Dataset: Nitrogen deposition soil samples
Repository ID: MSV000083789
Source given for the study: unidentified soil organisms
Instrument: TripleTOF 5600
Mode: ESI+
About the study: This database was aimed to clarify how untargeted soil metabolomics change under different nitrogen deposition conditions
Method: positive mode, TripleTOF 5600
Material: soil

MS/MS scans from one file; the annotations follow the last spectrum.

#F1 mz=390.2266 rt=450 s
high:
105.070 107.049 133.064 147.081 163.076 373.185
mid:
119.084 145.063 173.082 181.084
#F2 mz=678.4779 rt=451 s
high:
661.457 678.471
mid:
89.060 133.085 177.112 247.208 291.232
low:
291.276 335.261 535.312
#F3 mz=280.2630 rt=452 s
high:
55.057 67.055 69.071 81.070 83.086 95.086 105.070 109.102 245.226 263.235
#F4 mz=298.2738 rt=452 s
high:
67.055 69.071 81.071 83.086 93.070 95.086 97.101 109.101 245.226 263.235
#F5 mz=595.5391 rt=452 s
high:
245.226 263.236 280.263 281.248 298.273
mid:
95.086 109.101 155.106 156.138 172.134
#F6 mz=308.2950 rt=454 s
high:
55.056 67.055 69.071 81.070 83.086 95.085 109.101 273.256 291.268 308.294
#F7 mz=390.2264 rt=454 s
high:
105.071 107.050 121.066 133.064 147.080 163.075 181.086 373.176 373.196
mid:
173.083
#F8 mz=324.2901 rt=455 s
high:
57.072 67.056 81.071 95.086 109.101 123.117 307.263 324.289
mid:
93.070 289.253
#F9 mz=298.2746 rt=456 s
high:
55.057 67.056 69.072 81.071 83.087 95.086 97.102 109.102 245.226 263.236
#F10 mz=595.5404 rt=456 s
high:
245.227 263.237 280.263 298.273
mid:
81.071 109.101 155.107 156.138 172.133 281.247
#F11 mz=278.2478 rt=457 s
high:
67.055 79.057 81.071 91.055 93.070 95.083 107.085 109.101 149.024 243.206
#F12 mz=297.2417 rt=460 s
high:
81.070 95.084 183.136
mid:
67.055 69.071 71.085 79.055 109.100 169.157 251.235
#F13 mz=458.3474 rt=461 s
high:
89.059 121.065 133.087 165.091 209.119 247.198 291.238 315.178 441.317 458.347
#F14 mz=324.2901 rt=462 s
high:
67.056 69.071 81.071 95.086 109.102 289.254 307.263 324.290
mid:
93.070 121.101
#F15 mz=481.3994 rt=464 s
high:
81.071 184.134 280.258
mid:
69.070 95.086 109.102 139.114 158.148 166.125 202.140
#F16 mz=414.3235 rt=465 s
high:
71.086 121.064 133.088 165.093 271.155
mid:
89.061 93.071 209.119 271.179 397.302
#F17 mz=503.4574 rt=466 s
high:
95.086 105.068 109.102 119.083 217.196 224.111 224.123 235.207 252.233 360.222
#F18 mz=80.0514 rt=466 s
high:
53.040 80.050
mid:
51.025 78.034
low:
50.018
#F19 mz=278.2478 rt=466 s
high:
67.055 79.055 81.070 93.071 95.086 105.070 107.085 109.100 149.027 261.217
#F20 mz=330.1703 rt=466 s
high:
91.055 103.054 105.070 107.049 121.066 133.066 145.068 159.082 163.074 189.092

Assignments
F1 (390.2266): The ion is C22H32NO5+.
Peak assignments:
173.082 C8H13O4+
163.076 C10H11O2+
147.081 C10H11O+
133.064 C9H9O+
119.084 C9H11+
107.049 C7H7O+
105.070 C8H9+
F2 (678.4779): C35H68NO11+; most likely C35H64O11 as [M+NH4]+. No structure assigned.
Peak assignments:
678.471 precursor
661.457 C35H65O11+ loss of NH3
535.312 C26H47O11+
291.232 C19H31O2+
177.112 C8H17O4+
133.085 C6H13O3+
89.060 C4H9O2+
Structure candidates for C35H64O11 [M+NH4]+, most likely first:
CCCCCCCCCc1ccc(OCCOCCOCCOCCOCCOCCOCCOCCOCCOCCO)cc1: 0.49
CCCCCCCCCc1ccccc1OCCOCCOCCOCCOCCOCCOCCOCCOCCOCCO: 0.09
CCC(C)CCC(CC)c1ccc(OCCOCCOCCOCCOCCOCCOCCOCCOCCOCCO)cc1: 0.04
CC(C)C(C)CC(C)(C)c1ccc(OCCOCCOCCOCCOCCOCCOCCOCCOCCOCCO)cc1: 0.04
none of these: 0.34
F3 (280.2630): The ion is C18H34NO+. Class: Fatty Acyls.
Peak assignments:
263.235 C18H31O+ loss of NH3
245.226 C18H29+ loss of H2O + NH3
109.102 C8H13+
105.070 C8H9+
95.086 C7H11+
83.086 C6H11+
81.070 C6H9+
69.071 C5H9+
67.055 C5H7+
F4 (298.2738): The ion is C18H36NO2+.
Peak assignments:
263.235 C18H31O+ loss of H2O + NH3
245.226 C18H29+ loss of 2 H2O + NH3
109.101 C8H13+
97.101 C7H13+
95.086 C7H11+
93.070 C7H9+
83.086 C6H11+
81.071 C6H9+
69.071 C5H9+
67.055 C5H7+
F5 (595.5391): The ion is C36H71N2O4+.
Peak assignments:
298.273 C18H36NO2+
281.248 C18H33O2+
280.263 C18H34NO+
263.236 C18H31O+
245.226 C18H29+
172.134 C9H18NO2+
156.138 C9H18NO+
155.106 C9H15O2+
109.101 C8H13+
95.086 C7H11+
F6 (308.2950): The ion is C20H38NO+.
Peak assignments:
308.294 precursor
291.268 C20H35O+ loss of NH3
273.256 C20H33+ loss of H2O + NH3
109.101 C8H13+
95.085 C7H11+
83.086 C6H11+
81.070 C6H9+
69.071 C5H9+
67.055 C5H7+
F7 (390.2264): The ion is C22H32NO5+.
Peak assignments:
181.086 C10H13O3+
173.083 C8H13O4+
163.075 C10H11O2+
147.080 C10H11O+
133.064 C9H9O+
121.066 C8H9O+
107.050 C7H7O+
105.071 C8H9+
F8 (324.2901): The ion is C20H38NO2+.
Peak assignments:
324.289 precursor
307.263 C20H35O2+ loss of NH3
289.253 C20H33O+ loss of H2O + NH3
123.117 C9H15+
109.101 C8H13+
95.086 C7H11+
93.070 C7H9+
81.071 C6H9+
67.056 C5H7+
F9 (298.2746): The ion is C18H36NO2+.
Peak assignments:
263.236 C18H31O+ loss of H2O + NH3
245.226 C18H29+ loss of 2 H2O + NH3
109.102 C8H13+
97.102 C7H13+
95.086 C7H11+
83.087 C6H11+
81.071 C6H9+
67.056 C5H7+
F10 (595.5404): The ion is C36H71N2O4+.
Peak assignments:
298.273 C18H36NO2+
281.247 C18H33O2+
280.263 C18H34NO+
263.237 C18H31O+
245.227 C18H29+
172.133 C9H18NO2+
156.138 C9H18NO+
155.107 C9H15O2+
109.101 C8H13+
81.071 C6H9+
F11 (278.2478): The ion is C18H32NO+.
Peak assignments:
109.101 C8H13+
107.085 C8H11+
93.070 C7H9+
91.055 C7H7+
81.071 C6H9+
67.055 C5H7+
F12 (297.2417): The ion is C18H33O3+.
Peak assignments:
251.235 C17H31O+ loss of CH2O2
183.136 C11H19O2+
169.157 C11H21O+
109.100 C8H13+
95.084 C7H11+
81.070 C6H9+
79.055 C6H7+
71.085 C5H11+
69.071 C5H9+
67.055 C5H7+
F13 (458.3474): The ion is C25H48NO6+. Class: Benzene and substituted derivatives.
Peak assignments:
458.347 precursor
441.317 C25H45O6+ loss of NH3
315.178 C16H27O6+
165.091 C10H13O2+
121.065 C8H9O+
F14 (324.2901): The ion is C20H38NO2+.
Peak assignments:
324.290 precursor
307.263 C20H35O2+ loss of NH3
289.254 C20H33O+ loss of H2O + NH3
121.101 C9H13+
109.102 C8H13+
95.086 C7H11+
93.070 C7H9+
81.071 C6H9+
69.071 C5H9+
67.056 C5H7+
F15 (481.3994): The ion is C28H53N2O4+.
Peak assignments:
184.134 C10H18NO2+
109.102 C8H13+
95.086 C7H11+
81.071 C6H9+
69.070 C5H9+
F16 (414.3235): The ion is C23H44NO5+.
Peak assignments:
271.155 C14H23O5+
165.093 C10H13O2+
121.064 C8H9O+
93.071 C7H9+
71.086 C5H11+
F17 (503.4574): The ion is C32H59N2O2+. Another ion of the same compound would help confirm this.
Peak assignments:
252.233 C16H30NO+
235.207 C16H27O+
217.196 C16H25+
119.083 C4H11N2O2+
109.102 C8H13+
95.086 C7H11+
F18 (80.0514): The ion is C5H6N+. Class: Pyridines and derivatives.
Peak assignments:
80.050 precursor
53.040 C4H5+ loss of HCN
F19 (278.2478): The ion is C18H32NO+.
Peak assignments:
109.100 C8H13+
107.085 C8H11+
105.070 C8H9+
95.086 C7H11+
93.071 C7H9+
81.070 C6H9+
79.055 C6H7+
67.055 C5H7+
F20 (330.1703): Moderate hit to 2,2`-{Methylenebis[(4,1-phenylene)oxymethylene]}bis(oxirane), c1cc(Cc2ccc(OCC3CO3)cc2)ccc1OCC1CO1; C19H20O4 as [M+NH4]+. The formula is firmer than the structure.
Peak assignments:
189.092 C12H13O2+
163.074 C10H11O2+
159.082 C11H11O+
133.066 C9H9O+
121.066 C8H9O+
107.049 C7H7O+
103.054 C8H7+
91.055 C7H7+
